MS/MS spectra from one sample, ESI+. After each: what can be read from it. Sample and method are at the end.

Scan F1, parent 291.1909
70.0652, Intensität 39 C4H8N+
83.0852, Intensität 6 C6H11+
84.0809, Intensität 38 C5H10N+
85.0789, Intensität 10
86.0603, Intensität 39 C4H8NO+
97.1018, Intensität 9 C7H13+
110.0712, Intensität 19
114.0550, Intensität 43 C5H8NO2+
116.0708, Intensität 72 C5H10NO2+
125.0962, Intensität 7 C8H13O+
130.0859, Intensität 7 C6H12NO2+
131.0818, Intensität 87 C5H11N2O2+
132.0657, Intensität 7 C5H10NO3+
132.0848, Intensität 7
149.0925, Intensität 28 C5H13N2O3+
226.1802, Intensität 10
227.1762, Intensität 7 C12H23N2O2+ (CH2O2 + H2O lost)
255.1711, Intensität 10 C13H23N2O3+ (2 H2O lost)
271.2013, Intensität 6
273.1812, Intensität 29 C13H25N2O4+ (H2O lost)
289.2126, Intensität 34
291.1914, Intensität 100 C13H27N2O5+ (precursor)
Best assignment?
Ion C13H27N2O5+, likely [M+H]+ of C13H26N2O5; structure open. Retention 3.5 min.

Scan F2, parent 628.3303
70.0655, Intensität 36 C4H8N+
72.0817, Intensität 5 C4H10N+
110.0716, Intensität 5 C5H8N3+
127.0868, Intensität 15 C6H11N2O+
132.1023, Intensität 6 C6H14NO2+
141.1021, Intensität 7 C7H13N2O+
155.0814, Intensität 43 C7H11N2O2+
156.0846, Intensität 6
159.0761, Intensität 6 C6H11N2O3+
169.0975, Intensität 7 C8H13N2O2+
186.1239, Intensität 35 C8H16N3O2+
187.0717, Intensität 14
197.1281, Intensität 8 C10H17N2O2+
229.1543, Intensität 8 C11H21N2O3+
243.1340, Intensität 20
256.1288, Intensität 10 C11H18N3O4+
284.1246, Intensität 42
285.1269, Intensität 7
302.1364, Intensität 7 C13H16N7O2+
415.2194, Intensität 100 C18H31N4O7+
416.2234, Intensität 18
628.3298, Intensität 69 C27H46N7O10+ (precursor)
Which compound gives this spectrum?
Ion C27H46N7O10+, likely [M+H]+ of C27H45N7O10; structure open. Likely class: Carboxylic acids and derivatives. Retention 3.5 min.

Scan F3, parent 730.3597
70.0654, Intensität 43 C4H8N+
84.0810, Intensität 5 C5H10N+
101.1075, Intensität 3
120.0804, Intensität 3
129.1027, Intensität 14 C6H13N2O+
130.0864, Intensität 3
147.1129, Intensität 18 C6H15N2O2+
167.0820, Intensität 5 C8H11N2O2+
217.1340, Intensität 39 C13H17N2O+
218.1373, Intensität 5
226.1553, Intensität 15 C11H20N3O2+
243.0813, Intensität 4
244.1297, Intensität 3
244.1657, Intensität 95 C11H22N3O3+
245.1291, Intensität 6 C14H17N2O2+
245.1685, Intensität 12
340.1340, Intensität 12
341.1375, Intensität 3
391.2346, Intensität 4
730.3594, Intensität 100 C35H52N7O8S+ (precursor)
What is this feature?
Ion C35H52N7O8S+, likely [M+H]+ of C35H51N7O8S; structure open. Likely class: Carboxylic acids and derivatives. Retention 3.5 min.

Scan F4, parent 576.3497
70.0654, Intensität 25 C4H8N+
86.0969, Intensität 7 C5H12N+
110.0713, Intensität 65 C5H8N3+
111.0730, Intensität 4
116.0705, Intensität 19 C5H10NO2+
120.0808, Intensität 10 C8H10N+
138.0663, Intensität 8 C6H8N3O+
178.1339, Intensität 25 C10H16N3+
183.1491, Intensität 61 C10H19N2O+
184.1522, Intensität 7
206.1295, Intensität 5 C11H16N3O+
211.1440, Intensität 31 C11H19N2O2+
212.1469, Intensität 4
217.1320, Intensität 5
223.1554, Intensität 72 C11H19N4O+
224.1587, Intensität 8
226.1181, Intensität 4 C10H16N3O3+
229.1557, Intensität 10 C11H21N2O3+
251.1500, Intensität 30
326.2070, Intensität 16 C16H28N3O4+
331.1622, Intensität 6 C13H23N4O6+
576.3504, Intensität 100 C28H46N7O6+ (precursor)
Which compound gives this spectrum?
Ion C28H46N7O6+, likely [M+H]+ of C28H45N7O6; structure open. Likely class: Polypeptides. Retention 3.6 min.
Ranked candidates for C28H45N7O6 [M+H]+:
- 0.30 CC(C)CC(NC(=O)C1CCCN1C(=O)C(CC(C)C)NC(=O)C(N)Cc1cnc[nH]1)C(=O)N1CCCC1C(=O)O
- 0.04 CC(C)CC(N)C(=O)NC(Cc1cnc[nH]1)C(=O)N1CCCC1C(=O)NC(CC(C)C)C(=O)N1CCCC1C(=O)O (in silico)
- 0.66 something else

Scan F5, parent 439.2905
70.0655, Intensität 76 C4H8N+
71.0686, Intensität 3
84.0811, Intensität 3
86.0967, Intensität 31 C5H12N+
98.0603, Intensität 16 C5H8NO+
110.0714, Intensität 6 C5H8N3+
126.0552, Intensität 12 C6H8NO2+
129.1020, Intensität 7 C6H13N2O+
167.1195, Intensität 3
183.1489, Intensität 28 C10H19N2O+
195.1129, Intensität 3
211.1443, Intensität 72 C11H19N2O2+
212.1478, Intensität 7
215.1397, Intensität 5 C10H19N2O3+
226.1564, Intensität 3
229.1550, Intensität 100 C11H21N2O3+
230.1584, Intensität 11
244.1653, Intensität 3
272.1611, Intensität 3
326.2079, Intensität 69 C16H28N3O4+
327.2112, Intensität 11
439.2918, Intensität 87 C22H39N4O5+ (precursor)
Best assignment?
Ion C22H39N4O5+, likely [M+H]+ of C22H38N4O5; structure open. Likely class: Polypeptides. Retention 3.6 min.
Ranked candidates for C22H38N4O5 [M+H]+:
- 0.04 CC(C)CC(N)C(=O)N1CCCC1C(=O)N1CCCC1C(=O)NC(CC(C)C)C(=O)O
- 0.04 CCC(C)C(NC(=O)C1CCCN1C(=O)C1CCCN1C(=O)C(N)CC(C)C)C(=O)O (in silico)
- 0.03 CCC(C)C(N)C(=O)N1CCCC1C(=O)N1CCCC1C(=O)NC(C(=O)O)C(C)CC (in silico)
- 0.03 CCC(C)C(N)C(=O)N1CCCC1C(=O)N1CCCC1C(=O)NC(CC(C)C)C(=O)O (in silico)
- 0.86 something else

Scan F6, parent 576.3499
70.0655, Intensität 25 C4H8N+
86.0967, Intensität 7 C5H12N+
110.0715, Intensität 61 C5H8N3+
111.0748, Intensität 4
116.0708, Intensität 17 C5H10NO2+
120.0804, Intensität 4 C8H10N+
138.0661, Intensität 10 C6H8N3O+
178.1339, Intensität 24 C10H16N3+
183.1492, Intensität 59 C10H19N2O+
184.1532, Intensität 6
206.1286, Intensität 6 C11H16N3O+
211.1446, Intensität 28 C11H19N2O2+
217.1333, Intensität 3 C13H17N2O+
223.1554, Intensität 74 C11H19N4O+
224.1591, Intensität 8
229.1550, Intensität 11 C11H21N2O3+
245.1290, Intensität 3 C14H17N2O2+
251.1511, Intensität 30 C12H19N4O2+
252.1551, Intensität 4
326.2085, Intensität 16
461.2879, Intensität 5
576.3510, Intensität 100 C28H46N7O6+ (precursor)
What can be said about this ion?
Ion C28H46N7O6+, likely [M+H]+ of C28H45N7O6; structure open. Likely class: Polypeptides. Retention 3.6 min.
Ranked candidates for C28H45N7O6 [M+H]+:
- 0.30 CC(C)CC(NC(=O)C1CCCN1C(=O)C(CC(C)C)NC(=O)C(N)Cc1cnc[nH]1)C(=O)N1CCCC1C(=O)O
- 0.04 CC(C)CC(N)C(=O)NC(Cc1cnc[nH]1)C(=O)N1CCCC1C(=O)NC(CC(C)C)C(=O)N1CCCC1C(=O)O (in silico)
- 0.66 something else

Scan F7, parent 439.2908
70.0653, Intensität 73 C4H8N+
71.0686, Intensität 3
84.0813, Intensität 3
86.0967, Intensität 28 C5H12N+
98.0601, Intensität 18 C5H8NO+
110.0718, Intensität 4 C5H8N3+
120.0810, Intensität 3
126.0554, Intensität 10 C6H8NO2+
129.1027, Intensität 4
167.0821, Intensität 2
183.1494, Intensität 27 C10H19N2O+
195.1128, Intensität 3
211.1443, Intensität 64 C11H19N2O2+
212.1477, Intensität 7
229.1550, Intensität 100 C11H21N2O3+
230.1575, Intensität 11
233.0953, Intensität 2
244.1650, Intensität 2
308.6765, Intensität 3
326.2080, Intensität 69 C16H28N3O4+
327.2111, Intensität 11
439.2921, Intensität 78 C22H39N4O5+ (precursor)
Identity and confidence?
Ion C22H39N4O5+, likely [M+H]+ of C22H38N4O5; structure open. Likely class: Polypeptides. Retention 3.6 min.
Ranked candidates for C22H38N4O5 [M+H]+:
- 0.04 CC(C)CC(N)C(=O)N1CCCC1C(=O)N1CCCC1C(=O)NC(CC(C)C)C(=O)O
- 0.04 CCC(C)C(NC(=O)C1CCCN1C(=O)C1CCCN1C(=O)C(N)CC(C)C)C(=O)O (in silico)
- 0.03 CCC(C)C(N)C(=O)N1CCCC1C(=O)N1CCCC1C(=O)NC(C(=O)O)C(C)CC (in silico)
- 0.03 CCC(C)C(N)C(=O)N1CCCC1C(=O)N1CCCC1C(=O)NC(CC(C)C)C(=O)O (in silico)
- 0.86 something else

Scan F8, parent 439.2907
70.0654, Intensität 75 C4H8N+
71.0690, Intensität 3
84.0449, Intensität 2
84.0814, Intensität 2
86.0967, Intensität 31 C5H12N+
98.0602, Intensität 16 C5H8NO+
110.0719, Intensität 4 C5H8N3+
120.0815, Intensität 3
126.0552, Intensität 12 C6H8NO2+
129.1021, Intensität 5 C6H13N2O+
167.0824, Intensität 3
183.1492, Intensität 23 C10H19N2O+
184.1523, Intensität 3
195.1124, Intensität 3
211.1443, Intensität 68 C11H19N2O2+
212.1481, Intensität 7
229.1551, Intensität 100 C11H21N2O3+
230.1584, Intensität 9
245.1292, Intensität 2
326.2077, Intensität 70 C16H28N3O4+
327.2120, Intensität 10
439.2924, Intensität 83 C22H39N4O5+ (precursor)
Best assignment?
Ion C22H39N4O5+, likely [M+H]+ of C22H38N4O5; structure open. Likely class: Polypeptides. Retention 3.6 min.
Ranked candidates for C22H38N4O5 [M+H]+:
- 0.04 CC(C)CC(N)C(=O)N1CCCC1C(=O)N1CCCC1C(=O)NC(CC(C)C)C(=O)O
- 0.04 CCC(C)C(NC(=O)C1CCCN1C(=O)C1CCCN1C(=O)C(N)CC(C)C)C(=O)O (in silico)
- 0.03 CCC(C)C(N)C(=O)N1CCCC1C(=O)N1CCCC1C(=O)NC(C(=O)O)C(C)CC (in silico)
- 0.03 CCC(C)C(N)C(=O)N1CCCC1C(=O)N1CCCC1C(=O)NC(CC(C)C)C(=O)O (in silico)
- 0.86 something else

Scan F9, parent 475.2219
70.0655, Intensität 25 C4H8N+
86.0971, Intensität 4
104.0529, Intensität 3
129.1025, Intensität 2
171.0767, Intensität 13 C7H11N2O3+
219.0804, Intensität 6
229.1549, Intensität 100 C11H21N2O3+
230.1576, Intensität 10
245.1290, Intensität 3
247.0750, Intensität 3
263.1387, Intensität 2
475.2238, Intensität 3 C20H35N4O7S+ (precursor)
Best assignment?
Ion formula C20H35N4O7S+; adduct and structure open. Retention 3.7 min.

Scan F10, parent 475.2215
70.0652, Intensität 26 C4H8N+
86.0963, Intensität 3
104.0532, Intensität 2
153.0650, Intensität 2
171.0763, Intensität 13 C7H11N2O3+
183.1485, Intensität 3
219.0793, Intensität 7 C8H15N2O3S+
229.1544, Intensität 100 C11H21N2O3+
230.1581, Intensität 11
247.0758, Intensität 3
263.1392, Intensität 2
344.1285, Intensität 2
475.2227, Intensität 3 C20H35N4O7S+ (precursor)
Which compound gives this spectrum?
Ion formula C20H35N4O7S+; adduct and structure open. Retention 3.7 min.

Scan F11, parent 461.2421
70.0653, Intensität 28 C4H8N+
101.0709, Intensität 4 C4H9N2O+
104.0527, Intensität 3
110.0715, Intensität 5 C5H8N3+
157.0971, Intensität 17 C7H13N2O2+
197.1279, Intensität 4 C10H17N2O2+
205.1003, Intensität 8
229.1543, Intensität 100 C11H21N2O3+
230.1582, Intensität 10
233.0955, Intensität 5
263.1393, Intensität 7 C14H19N2O3+
360.1923, Intensität 4
459.2595, Intensität 4
461.2429, Intensität 3 C20H37N4O6S+ (precursor)
Identity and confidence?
Ion C20H37N4O6S+, likely [M+H]+ of C20H36N4O6S; structure open. Likely class: Carboxylic acids and derivatives. Retention 3.7 min.
Ranked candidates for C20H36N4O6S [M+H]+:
- 0.11 CCC(C)C(NC(=O)C1CCCN1C(=O)C(CCSC)NC(=O)C(N)C(C)O)C(=O)O (in silico)
- 0.05 CSCCC(NC(=O)C(N)C(C)O)C(=O)N1CCCC1C(=O)NC(CC(C)C)C(=O)O (in silico)
- 0.84 something else

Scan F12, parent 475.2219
70.0653, Intensität 27 C4H8N+
86.0965, Intensität 2
104.0531, Intensität 4
153.0654, Intensität 2
159.0918, Intensität 3
171.0763, Intensität 13 C7H11N2O3+
183.1485, Intensität 3
219.0799, Intensität 7
229.1543, Intensität 100 C11H21N2O3+
230.1575, Intensität 11
247.0742, Intensität 3
263.1393, Intensität 3
475.2228, Intensität 4 C20H35N4O7S+ (precursor)
Which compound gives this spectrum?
Ion formula C20H35N4O7S+; adduct and structure open. Retention 3.7 min.

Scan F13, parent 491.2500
70.0652, Intensität 42 C4H8N+
71.0683, Intensität 3
72.0812, Intensität 9 C4H10N+
86.0968, Intensität 3
102.0548, Intensität 5 C4H8NO2+
120.0804, Intensität 14 C8H10N+
136.0755, Intensität 6 C8H10NO+
154.0736, Intensität 4
201.1236, Intensität 5 C9H17N2O3+
217.1328, Intensität 4 C13H17N2O+
229.1186, Intensität 6 C10H17N2O4+
229.1543, Intensität 22 C11H21N2O3+
230.1590, Intensität 3
245.1283, Intensität 75 C14H17N2O2+
246.1314, Intensität 21
263.1387, Intensität 100 C14H19N2O3+
264.1422, Intensität 14
279.1334, Intensität 14 C14H19N2O4+
369.1979, Intensität 7
369.6991, Intensität 3
489.2793, Intensität 4
491.2482, Intensität 4 C24H35N4O7+ (precursor)
What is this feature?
Ion C24H35N4O7+, likely [M+H]+ of C24H34N4O7; structure open. Likely class: Carboxylic acids and derivatives. Retention 3.7 min.
Ranked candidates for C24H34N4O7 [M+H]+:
- 0.21 CC(C)C(N)C(=O)NC(CCC(=O)O)C(=O)N1CCCC1C(=O)NC(Cc1ccccc1)C(=O)O (in silico)
- 0.79 something else

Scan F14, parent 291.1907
70.0654, Intensität 38 C4H8N+
83.0855, Intensität 6 C6H11+
85.0766, Intensität 5 C4H9N2+
86.0602, Intensität 36 C4H8NO+
97.1011, Intensität 8 C7H13+
110.0713, Intensität 30
111.0741, Intensität 9
114.0550, Intensität 38 C5H8NO2+
116.0705, Intensität 72 C5H10NO2+
117.0737, Intensität 7
125.0963, Intensität 6 C8H13O+
131.0813, Intensität 82 C5H11N2O2+
132.0650, Intensität 7 C5H10NO3+
132.0844, Intensität 5
149.0919, Intensität 28 C5H13N2O3+
178.1335, Intensität 5
223.1560, Intensität 6
251.1492, Intensität 7
252.1527, Intensität 5
255.1708, Intensität 6 C13H23N2O3+ (2 H2O lost)
273.1811, Intensität 28 C13H25N2O4+ (H2O lost)
291.1909, Intensität 100 C13H27N2O5+ (precursor)
Annotation?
Ion C13H27N2O5+, likely [M+H]+ of C13H26N2O5; structure open. Likely class: Carboxylic acids and derivatives. Retention 3.7 min.
Ranked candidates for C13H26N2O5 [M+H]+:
- 0.16 CCCCCC(O)CC(=O)N(O)CCCC(N)C(=O)O (in silico)
- 0.84 something else

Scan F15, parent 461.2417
70.0653, Intensität 46 C4H8N+
72.0806, Intensität 4 C4H10N+
86.0967, Intensität 3
101.0714, Intensität 6 C4H9N2O+
104.0526, Intensität 4
110.0714, Intensität 18 C5H8N3+
120.0802, Intensität 5 C8H10N+
157.0969, Intensität 15 C7H13N2O2+
169.1337, Intensität 4
178.1338, Intensität 4
197.1282, Intensität 11 C10H17N2O2+
205.1005, Intensität 9
223.1553, Intensität 5
229.1542, Intensität 100 C11H21N2O3+
230.1573, Intensität 8
233.0955, Intensität 4
245.1152, Intensität 3
251.1496, Intensität 6
263.1385, Intensität 16 C14H19N2O3+
360.1917, Intensität 10 C19H26N3O4+
361.1949, Intensität 3
459.2603, Intensität 9
Which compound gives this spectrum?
Ion C20H37N4O6S+, likely [M+H]+ of C20H36N4O6S; structure open. Likely class: Carboxylic acids and derivatives. Retention 3.7 min.
Ranked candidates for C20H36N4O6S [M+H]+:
- 0.11 CCC(C)C(NC(=O)C1CCCN1C(=O)C(CCSC)NC(=O)C(N)C(C)O)C(=O)O (in silico)
- 0.05 CSCCC(NC(=O)C(N)C(C)O)C(=O)N1CCCC1C(=O)NC(CC(C)C)C(=O)O (in silico)
- 0.84 something else

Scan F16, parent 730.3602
70.0651, Intensität 43 C4H8N+
71.0686, Intensität 2
84.0808, Intensität 7 C5H10N+
101.1075, Intensität 4
129.1022, Intensität 14 C6H13N2O+
130.0861, Intensität 4 C6H12NO2+
147.1125, Intensität 18 C6H15N2O2+
167.0814, Intensität 5 C8H11N2O2+
215.0845, Intensität 3
217.1330, Intensität 39 C13H17N2O+
218.1365, Intensität 6
226.1549, Intensität 18 C11H20N3O2+
243.0807, Intensität 4
244.1651, Intensität 100 C11H22N3O3+
245.1270, Intensität 6
245.1681, Intensität 11
257.0952, Intensität 3
340.1328, Intensität 15
341.1346, Intensität 3
391.2346, Intensität 4
488.2867, Intensität 2
730.3585, Intensität 99 C35H52N7O8S+ (precursor)
What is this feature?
Ion C35H52N7O8S+, likely [M+H]+ of C35H51N7O8S; structure open. Likely class: Carboxylic acids and derivatives. Retention 3.7 min.

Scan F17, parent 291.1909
70.0652, Intensität 38 C4H8N+
83.0853, Intensität 7 C6H11+
85.0760, Intensität 8 C4H9N2+
86.0600, Intensität 43 C4H8NO+
97.1010, Intensität 9 C7H13+
110.0709, Intensität 28
111.0738, Intensität 6
114.0548, Intensität 37 C5H8NO2+
116.0704, Intensität 67 C5H10NO2+
117.0740, Intensität 5
125.0959, Intensität 6 C8H13O+
131.0810, Intensität 79 C5H11N2O2+
132.0650, Intensität 8 C5H10NO3+
132.0845, Intensität 6
149.0917, Intensität 29 C5H13N2O3+
178.1331, Intensität 4
227.1746, Intensität 4 C12H23N2O2+ (CH2O2 + H2O lost)
251.1496, Intensität 6
255.1697, Intensität 9 C13H23N2O3+ (2 H2O lost)
273.1799, Intensität 31 C13H25N2O4+ (H2O lost)
274.1831, Intensität 4
291.1906, Intensität 100 C13H27N2O5+ (precursor)
What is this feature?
Ion C13H27N2O5+, likely [M+H]+ of C13H26N2O5; structure open. Likely class: Carboxylic acids and derivatives. Retention 3.7 min.
Ranked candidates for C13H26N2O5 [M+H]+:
- 0.16 CCCCCC(O)CC(=O)N(O)CCCC(N)C(=O)O (in silico)
- 0.84 something else

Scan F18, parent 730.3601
70.0653, Intensität 42 C4H8N+
84.0810, Intensität 8 C5H10N+
101.1072, Intensität 3
120.0809, Intensität 3
129.1018, Intensität 13 C6H13N2O+
130.0864, Intensität 4 C6H12NO2+
147.1122, Intensität 18 C6H15N2O2+
167.0812, Intensität 6 C8H11N2O2+
217.1328, Intensität 38 C13H17N2O+
218.1362, Intensität 6
226.1543, Intensität 15 C11H20N3O2+
243.0784, Intensität 4
244.1647, Intensität 94 C11H22N3O3+
245.1278, Intensität 8 C14H17N2O2+
245.1676, Intensität 10
257.0951, Intensität 3
284.1237, Intensität 3
340.1321, Intensität 14
341.1347, Intensität 3
391.2327, Intensität 4
488.2862, Intensität 4
730.3573, Intensität 100 C35H52N7O8S+ (precursor)
Annotation?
Ion C35H52N7O8S+, likely [M+H]+ of C35H51N7O8S; structure open. Likely class: Carboxylic acids and derivatives. Retention 3.7 min.

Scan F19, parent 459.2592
70.0652, Intensität 100 C4H8N+
72.0807, Intensität 15 C4H10N+
84.0809, Intensität 7 C5H10N+
86.0963, Intensität 11 C5H12N+
98.0599, Intensität 18 C5H8NO+
110.0710, Intensität 31 C5H8N3+
116.0707, Intensität 6 C5H10NO2+
120.0805, Intensität 13 C8H10N+
126.0548, Intensität 11 C6H8NO2+
129.1018, Intensität 10 C6H13N2O+
157.0954, Intensität 7
169.1333, Intensität 25 C9H17N2O+
178.1335, Intensität 7 C10H16N3+
197.1277, Intensität 62 C10H17N2O2+
223.1567, Intensität 9
229.1537, Intensität 49 C11H21N2O3+
251.1490, Intensität 11 C12H19N4O2+
263.1382, Intensität 81 C14H19N2O3+
264.1410, Intensität 10
360.1907, Intensität 46 C19H26N3O4+ (C5H9NO lost)
361.1942, Intensität 8
459.2591, Intensität 70 C24H35N4O5+ (precursor)
Identity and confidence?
Ion C24H35N4O5+, likely [M+H]+ of C24H34N4O5; structure open. Likely class: Polypeptides. Retention 3.8 min.
Ranked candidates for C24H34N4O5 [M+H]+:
- 0.22 CC(C)C(N)C(=O)N1CCCC1C(=O)N1CCCC1C(=O)NC(Cc1ccccc1)C(=O)O (in silico)
- 0.78 something else

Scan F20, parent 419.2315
70.0653, Intensität 13 C4H8N+
72.0813, Intensität 5 C4H10N+
86.0963, Intensität 35 C5H12N+
104.0525, Intensität 37 C4H10NS+
118.0857, Intensität 7 C5H12NO2+
120.0799, Intensität 5 C8H10N+
124.1115, Intensität 5 C8H14N+
127.0863, Intensität 5 C6H11N2O+
129.1019, Intensität 10 C6H13N2O+
143.1173, Intensität 6 C7H15N2O+
155.0813, Intensität 4 C7H11N2O2+
172.1149, Intensität 71 C9H18NS+
173.1174, Intensität 6
175.1076, Intensität 17 C7H15N2O3+
217.1360, Intensität 100 C10H21N2OS+
218.1390, Intensität 9
230.1130, Intensität 4 C9H16N3O4+
245.1310, Intensität 80 C11H21N2O2S+
246.1340, Intensität 10
288.1918, Intensität 10 C13H26N3O4+
302.1522, Intensität 11 C13H24N3O3S+
419.2306, Intensität 26 C18H35N4O5S+ (precursor)
Annotation?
Ion C18H35N4O5S+, likely [M+H]+ of C18H34N4O5S; structure open. Likely class: Polypeptides. Retention 3.8 min.
Ranked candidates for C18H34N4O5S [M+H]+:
- 0.07 CSCCC(N)C(=O)NC(CC(C)C)C(=O)NCC(=O)NC(C(=O)O)C(C)C (in silico)
- 0.05 CCC(C)C(NC(=O)C(N)CCSC)C(=O)NCC(=O)NC(C(=O)O)C(C)C (in silico)
- 0.88 something else

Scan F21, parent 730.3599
70.0652, Intensität 43 C4H8N+
84.0805, Intensität 8 C5H10N+
101.1067, Intensität 3
129.1020, Intensität 16 C6H13N2O+
130.0854, Intensität 5 C6H12NO2+
147.1122, Intensität 20 C6H15N2O2+
167.0811, Intensität 6 C8H11N2O2+
217.1328, Intensität 40 C13H17N2O+
218.1362, Intensität 4
226.1548, Intensität 16 C11H20N3O2+
229.1539, Intensität 3
243.0788, Intensität 4
244.1648, Intensität 98 C11H22N3O3+
245.1275, Intensität 7 C14H17N2O2+
245.1677, Intensität 13
263.1377, Intensität 5
284.1233, Intensität 3
340.1324, Intensität 15
341.1350, Intensität 3
391.2328, Intensität 5
488.2866, Intensität 3
730.3569, Intensität 100 C35H52N7O8S+ (precursor)
What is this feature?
Ion C35H52N7O8S+, likely [M+H]+ of C35H51N7O8S; structure open. Likely class: Carboxylic acids and derivatives. Retention 3.8 min.

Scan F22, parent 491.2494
70.0653, Intensität 33 C4H8N+
72.0809, Intensität 10 C4H10N+
102.0550, Intensität 5 C4H8NO2+
120.0807, Intensität 5 C8H10N+
136.0756, Intensität 2
159.0916, Intensität 4
166.0863, Intensität 2
181.0972, Intensität 3
201.1230, Intensität 6 C9H17N2O3+
229.1176, Intensität 5 C10H17N2O4+
229.1542, Intensität 5 C11H21N2O3+
245.1280, Intensität 19 C14H17N2O2+
246.1313, Intensität 5
263.1383, Intensität 100 C14H19N2O3+
264.1417, Intensität 14
369.1947, Intensität 9
369.6958, Intensität 4
489.2757, Intensität 2
491.2496, Intensität 4 C24H35N4O7+ (precursor)
What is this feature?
Ion C24H35N4O7+, likely [M+H]+ of C24H34N4O7; structure open. Likely class: Carboxylic acids and derivatives. Retention 3.8 min.
Ranked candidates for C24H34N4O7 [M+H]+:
- 0.21 CC(C)C(N)C(=O)NC(CCC(=O)O)C(=O)N1CCCC1C(=O)NC(Cc1ccccc1)C(=O)O (in silico)
- 0.79 something else

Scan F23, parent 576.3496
70.0652, Intensität 17 C4H8N+
86.0966, Intensität 6 C5H12N+
110.0711, Intensität 58 C5H8N3+
111.0739, Intensität 3
116.0705, Intensität 18 C5H10NO2+
138.0657, Intensität 9 C6H8N3O+
178.1333, Intensität 24 C10H16N3+
179.1366, Intensität 2
183.1486, Intensität 56 C10H19N2O+
184.1518, Intensität 5
206.1279, Intensität 5 C11H16N3O+
211.1435, Intensität 29 C11H19N2O2+
212.1470, Intensität 3
223.1547, Intensität 75
224.1575, Intensität 8
229.1540, Intensität 9 C11H21N2O3+
251.1498, Intensität 29
252.1527, Intensität 3
326.2067, Intensität 18 C16H28N3O4+
327.2103, Intensität 3
461.2865, Intensität 4 C23H37N6O4+
576.3489, Intensität 100 C28H46N7O6+ (precursor)
What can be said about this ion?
Ion C28H46N7O6+, likely [M+H]+ of C28H45N7O6; structure open. Likely class: Polypeptides. Retention 3.8 min.
Ranked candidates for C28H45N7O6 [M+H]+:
- 0.30 CC(C)CC(NC(=O)C1CCCN1C(=O)C(CC(C)C)NC(=O)C(N)Cc1cnc[nH]1)C(=O)N1CCCC1C(=O)O
- 0.04 CC(C)CC(N)C(=O)NC(Cc1cnc[nH]1)C(=O)N1CCCC1C(=O)NC(CC(C)C)C(=O)N1CCCC1C(=O)O (in silico)
- 0.66 something else

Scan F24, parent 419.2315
70.0651, Intensität 9 C4H8N+
72.0813, Intensität 4
86.0965, Intensität 35 C5H12N+
104.0529, Intensität 35 C4H10NS+
110.0715, Intensität 4 C5H8N3+
118.0862, Intensität 6 C5H12NO2+
124.1119, Intensität 5 C8H14N+
129.1018, Intensität 9 C6H13N2O+
143.1180, Intensität 5 C7H15N2O+
169.1335, Intensität 4
172.1151, Intensität 70 C9H18NS+
173.1185, Intensität 6
175.1073, Intensität 14 C7H15N2O3+
217.1363, Intensität 100 C10H21N2OS+
218.1393, Intensität 9
230.1125, Intensität 4
245.1315, Intensität 82 C11H21N2O2S+
246.1336, Intensität 9
288.1913, Intensität 9 C13H26N3O4+
302.1529, Intensität 8 C13H24N3O3S+
401.2211, Intensität 4
419.2318, Intensität 34 C18H35N4O5S+ (precursor)
Which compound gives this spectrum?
Ion C18H35N4O5S+, likely [M+H]+ of C18H34N4O5S; structure open. Likely class: Polypeptides. Retention 3.8 min.
Ranked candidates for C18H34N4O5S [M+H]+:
- 0.07 CSCCC(N)C(=O)NC(CC(C)C)C(=O)NCC(=O)NC(C(=O)O)C(C)C (in silico)
- 0.05 CCC(C)C(NC(=O)C(N)CCSC)C(=O)NCC(=O)NC(C(=O)O)C(C)C (in silico)
- 0.88 something else

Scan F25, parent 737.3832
72.0809, Intensität 10 C4H10N+
86.0601, Intensität 9 C4H8NO+
89.1074, Intensität 11 C4H13N2+
131.0814, Intensität 7 C5H11N2O2+
159.0915, Intensität 25 C10H11N2+
170.0587, Intensität 4
184.1437, Intensität 5
229.1544, Intensität 4
230.1639, Intensität 7
244.0919, Intensität 4
244.1286, Intensität 3
246.1240, Intensität 6
258.1592, Intensität 5
263.1388, Intensität 6
275.1867, Intensität 28
276.1897, Intensität 4
362.2183, Intensität 11
445.1926, Intensität 4
463.2016, Intensität 7 C23H24FN8O2+
493.2398, Intensität 6
735.3841, Intensität 7
737.3808, Intensität 100 C40H47F2N10O2+ (precursor)
Identity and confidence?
Best formula C40H46F2N10O2 as [M+H]+; not identified further. Retention 3.8 min.

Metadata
Source: Burkholderia
MS platform: impact
Sample: extract: solid-phase extraction; time: 24 h; medium: LB
Project: Burkholderia trimethoprim LB
Keywords: Burkholderia, Trimethoprim
Accession: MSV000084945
